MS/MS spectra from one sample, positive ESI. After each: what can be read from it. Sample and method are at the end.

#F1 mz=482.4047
89.0600, 8%; 133.0851, 15%; 177.1108, 9%; 283.1753, 69% [C12H27O7+ (C13H29N lost)]; 465.3791, 24% [C25H53O7+ (NH3 lost)]; 482.4057, 100% [C25H56NO7+ (precursor)]
ID: Ion C25H56NO7+, likely [M+NH4]+ of C25H52O7; structure open. Class: Organooxygen compounds. Estimated probability 0.94. Retention 117 s.
Candidates for C25H52O7 [M+NH4]+, with the chance of each: CCCCCCCCCCCCCOCCOCCOCCOCCOCCOCCO (0.22); CCCCCCCCCCCC(C)OCCOCCOCCOCCOCCOCCO (in silico) (0.10); none of these (0.68)

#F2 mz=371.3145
59.0634, 12%; 71.0873, 5%; 88.1137, 6%; 101.0600, 13% [C5H9O2+]; 111.0444, 36% [C6H7O2+]; 129.0547, 90% [C6H9O3+]; 147.0649, 26% [C6H11O4+]; 241.1769, 21%; 259.1917, 30% [C14H27O4+ (*OC(=O)CCCCC(=O)OCC(CC)CCCC)]; 326.3388, 7%; 371.3141, 100% [C22H43O4+ (precursor)]
ID: Level 2: Di(2-ethylhexyl) adipate | C22H42O4 | [M+H]+ | CCCCC(CC)COC(=O)CCCCC(=O)OCC(CC)CCCC. Retention 204 s.

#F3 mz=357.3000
67.0559, 4%; 69.0718, 8%; 81.0717, 5%; 83.0858, 4% [C6H11+]; 93.0699, 4% [C7H9+]; 95.0877, 7%; 97.1024, 4% [C7H13+]; 109.1064, 4%; 121.1025, 16%; 135.1154, 16%; 149.1311, 9%; 163.1458, 4%; 247.2421, 41% [C18H31+ (C3H10O4 lost)]; 265.2531, 72% [C18H33O+ (C3H8O3 lost)]; 283.2637, 13% [C18H35O2+ (C3H6O2 lost)]; 339.2899, 87% [C21H39O3+ (H2O lost)]; 357.3020, 100% [C21H41O4+ (precursor)]
ID: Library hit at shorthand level: MG 18:1 | C21H40O4 | [M+H]+. Retention 168 s.

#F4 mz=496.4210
89.0601, 8%; 133.0855, 15%; 177.1115, 9%; 239.1487, 3% [C10H23O6+]; 283.1749, 71% [C12H27O7+]; 479.3942, 23% [C26H55O7+ (NH3 lost)]; 496.4204, 100% [C26H58NO7+ (precursor)]
ID: Ion C26H58NO7+, likely [M+NH4]+ of C26H54O7; structure open. Class: Organooxygen compounds. Estimated probability 0.99. Retention 147 s.
Candidates for C26H54O7 [M+NH4]+, with the chance of each: 3,6,9,12,15,18-Hexaoxadotriacontan-1-ol, CCCCCCCCCCCCCCOCCOCCOCCOCCOCCOCCO (0.30); CCCCCCCCCCCCC(C)OCCOCCOCCOCCOCCOCCO (in silico) (0.07); none of these (0.63)

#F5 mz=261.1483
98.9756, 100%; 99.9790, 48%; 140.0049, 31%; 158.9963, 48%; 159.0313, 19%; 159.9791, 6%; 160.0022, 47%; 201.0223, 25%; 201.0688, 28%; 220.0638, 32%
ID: Unknown. Retention 226 s.

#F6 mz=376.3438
95.0857, 4% [C7H11+]; 267.2665, 16% [C18H35O+ (C3H11NO3 lost)]; 285.2777, 7% [C18H37O2+ (C3H9NO2 lost)]; 341.3059, 100% [C21H41O3+ (H2O + NH3 lost)]; 359.3176, 63% [C21H43O4+ (NH3 lost)]; 376.3406, 17% [C21H46NO4+ (precursor)]
ID: Ion C21H46NO4+, likely [M+NH4]+ of C21H42O4; structure open. Estimated probability 0.99. Retention 222 s.

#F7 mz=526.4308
89.0604, 6%; 133.0853, 13%; 177.1113, 7%; 283.1747, 2% [C12H27O7+]; 327.2010, 56% [C14H31O8+ (C13H29N lost)]; 509.4041, 14% [C27H57O8+ (NH3 lost)]; 526.4305, 100% [C27H60NO8+ (precursor)]
ID: Ion C27H60NO8+, likely [M+NH4]+ of C27H56O8; structure open. Class: Organooxygen compounds. Estimated probability 0.92. Retention 116 s.

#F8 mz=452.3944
89.0606, 14%; 133.0855, 23%; 177.1118, 7%; 239.1490, 100% [C10H23O6+]; 435.3690, 48% [C24H51O6+ (NH3 lost)]; 452.3951, 92% [C24H54NO6+ (precursor)]
ID: Ion C24H54NO6+, likely [M+NH4]+ of C24H50O6; structure open. Class: Organooxygen compounds. Estimated probability 0.98. Retention 151 s.
Candidates for C24H50O6 [M+NH4]+, with the chance of each: CCCCCCCCCCCCCCOCCOCCOCCOCCOCCO (0.43); CCCCCCCCCCCCC(C)OCCOCCOCCOCCOCCO (in silico) (0.05); none of these (0.52)

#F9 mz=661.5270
184.0729, 47% [C5H15NO4P+]; 661.5278, 100% [C36H74N2O6P+ (precursor)]
ID: Ion C36H74N2O6P+, likely [M+H]+ of C36H73N2O6P; structure open. Estimated probability 0.99. Retention 282 s.

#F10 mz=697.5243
514.4607, 20%; 638.4533, 34% [C34H66NNaO6P+ (C3H9N lost)]; 697.5273, 100% [C37H75N2NaO6P+ (precursor)]
ID: [M+Na]+ of SM 32:1;O2, C37H75N2O6P. Estimated probability 0.96. Retention 304 s.

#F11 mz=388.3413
101.0602, 8% [C5H9O2+]; 111.0443, 13% [C6H7O2+]; 129.0543, 50% [C6H9O3+]; 147.0638, 15%; 241.1790, 14%; 259.1905, 19% [C14H27O4+ (C8H19N lost)]; 371.3146, 100% [C22H43O4+ (NH3 lost)]; 388.3388, 17% [C22H46NO4+ (precursor)]
ID: The ion is C22H46NO4+. Estimated probability 1.00. Retention 204 s.

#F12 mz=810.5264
184.0705, 6%; 311.2580, 100% [C19H35O3+]; 385.2740, 79%; 621.4813, 6%; 757.4941, 9%; 775.4763, 6%; 775.5071, 8%; 792.5413, 7%; 793.4921, 42%
ID: Ion C44H77NO10P+, likely [M+NH4]+ of C44H73O10P; structure open. Estimated probability 0.95. Retention 274 s.

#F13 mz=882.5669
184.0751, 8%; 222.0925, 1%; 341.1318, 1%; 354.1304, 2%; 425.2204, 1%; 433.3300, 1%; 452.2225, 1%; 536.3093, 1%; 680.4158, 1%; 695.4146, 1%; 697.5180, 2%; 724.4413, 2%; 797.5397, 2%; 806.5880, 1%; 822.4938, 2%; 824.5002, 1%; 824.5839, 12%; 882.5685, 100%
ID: Unknown. Retention 305 s.

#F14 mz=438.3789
89.0603, 14%; 133.0857, 24%; 177.1108, 8%; 239.1486, 100% [C10H23O6+ (C13H29N lost)]; 421.3522, 53% [C23H49O6+ (NH3 lost)]; 438.3795, 82% [C23H52NO6+ (precursor)]
ID: Ion C23H52NO6+, likely [M+NH4]+ of C23H48O6; structure open. Class: Organooxygen compounds. Estimated probability 0.98. Retention 125 s.
Candidates for C23H48O6 [M+NH4]+, with the chance of each: 2-[2-[2-[2-(2-tridecoxyethoxy)ethoxy]ethoxy]ethoxy]ethanol, CCCCCCCCCCCCCOCCOCCOCCOCCOCCO (0.20); CCCCCCCCCCCC(C)OCCOCCOCCOCCOCCO (in silico) (0.08); CC(C)CC(C)CCCC(C)CCOCCOCCOCCOCCOCCO (0.03); none of these (0.69)

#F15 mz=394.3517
89.0607, 16%; 133.0861, 20%; 151.0961, 4% [C6H15O4+]; 177.1114, 6%; 195.1228, 100% [C8H19O5+ (C13H29N lost)]; 377.3273, 69% [C21H45O5+ (NH3 lost)]; 394.3544, 48% [C21H48NO5+ (precursor)]
ID: Ion C21H48NO5+, likely [M+NH4]+ of C21H44O5; structure open. Class: Organooxygen compounds. Estimated probability 0.95. Retention 129 s.
Candidates for C21H44O5 [M+NH4]+, with the chance of each: 2-[2-[2-(2-tridecoxyethoxy)ethoxy]ethoxy]ethanol, CCCCCCCCCCCCCOCCOCCOCCOCCO (0.26); 2-[2-[2-[2-(11-methyldodecoxy)ethoxy]ethoxy]ethoxy]ethanol, CC(C)CCCCCCCCCCOCCOCCOCCOCCO (0.03); none of these (0.71)

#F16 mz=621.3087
215.1430, 2% [C15H19O+]; 223.0517, 7% [C11H12O3P+]; 271.2057, 6% [C19H27O+]; 279.1142, 7% [C15H20O3P+]; 335.1768, 8%; 397.0607, 2% [C17H19O7P2+]; 433.1529, 3% [C19H31O7P2+ (C14H20 lost)]; 453.1225, 12% [C21H27O7P2+ (C12H24 lost)]; 509.1853, 40% [C25H35O7P2+ (C8H16 lost)]; 565.2480, 28% [C29H43O7P2+ (C4H8 lost)]; 621.3098, 100% [C33H51O7P2+ (precursor)]
ID: Ion C33H51O7P2+, likely [M+H]+ of C33H50O7P2; structure open. Class: Benzene and substituted derivatives. Estimated probability 0.94. Retention 288 s.
Candidates for C33H50O7P2 [M+H]+, with the chance of each: CC(C)(C)c1ccc(OP2OCC3(CO2)COP(=O)(Oc2ccc(C(C)(C)C)cc2C(C)(C)C)OC3)c(C(C)(C)C)c1 (0.30); CC(C)(C)c1ccc(OP2(=O)OCC3(CO2)COP(=O)(c2ccc(C(C)(C)C)cc2C(C)(C)C)OC3)c(C(C)(C)C)c1 (in silico) (0.04); none of these (0.66)

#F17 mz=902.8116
603.5323, 79% [C39H71O4+]; 844.6158, 7%; 902.8165, 100% [C57H108NO6+ (precursor)]
ID: Level 3: TG 54:3 | C57H104O6 | [M+NH4]+. Sum composition; the individual chains are not resolved. Retention 305 s.

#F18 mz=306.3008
89.0603, 31%; 107.0696, 100% [C4H11O3+ (C13H29N lost)]; 289.2730, 91% [C17H37O3+ (NH3 lost)]; 306.2977, 45% [C17H40NO3+ (precursor)]
ID: Ion C17H40NO3+, likely [M+NH4]+ of C17H36O3; structure open. Estimated probability 0.95. Retention 142 s.
Candidates for C17H36O3 [M+NH4]+, with the chance of each: 2-(2-tridecoxyethoxy)ethanol, CCCCCCCCCCCCCOCCOCCO (0.44); 2-[2-(11-methyldodecoxy)ethoxy]ethanol, CC(C)CCCCCCCCCCOCCOCCO (0.03); none of these (0.53)

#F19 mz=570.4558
89.0608, 3% [C4H9O2+]; 133.0861, 7% [C6H13O3+]; 177.1121, 4% [C8H17O4+]; 221.1380, 1% [C10H21O5+]; 327.2034, 1% [C14H31O8+]; 371.2280, 28% [C16H35O9+ (C13H29N lost)]; 553.4312, 10% [C29H61O9+ (NH3 lost)]; 570.4583, 100% [C29H64NO9+ (precursor)]
ID: Ion C29H64NO9+, likely [M+NH4]+ of C29H60O9; structure open. Estimated probability 0.96. Retention 123 s.
Candidates for C29H60O9 [M+NH4]+, with the chance of each: CCCCCCCCCCCC(C)OCCOCCOCCOCCOCCOCCOCCOCCO (0.23); CCCCCCCCCCCCCOCCOCCOCCOCCOCCOCCOCCOCCO (0.06); CCCCCCC(CCCCCC)OCCOCCOCCOCCOCCOCCOCCOCCO (in silico) (0.03); none of these (0.68)

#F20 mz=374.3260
95.0862, 4% [C7H11+]; 121.1014, 8% [C9H13+]; 135.1169, 9% [C10H15+]; 149.1322, 5% [C11H17+]; 247.2418, 28% [C18H31+ (C3H13NO4 lost)]; 265.2520, 72% [C18H33O+ (C3H11NO3 lost)]; 283.2643, 11% [C18H35O2+ (C3H9NO2 lost)]; 339.2891, 92% [C21H39O3+ (H2O + NH3 lost)]; 357.2998, 100% [C21H41O4+ (NH3 lost)]; 374.3273, 35% [C21H44NO4+ (precursor)]
ID: [M+NH4]+ of MG 18:1, C21H40O4. Estimated probability 0.91. Retention 174 s.

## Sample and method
Method: positive mode QTOF
Run type: pooled QC
Study: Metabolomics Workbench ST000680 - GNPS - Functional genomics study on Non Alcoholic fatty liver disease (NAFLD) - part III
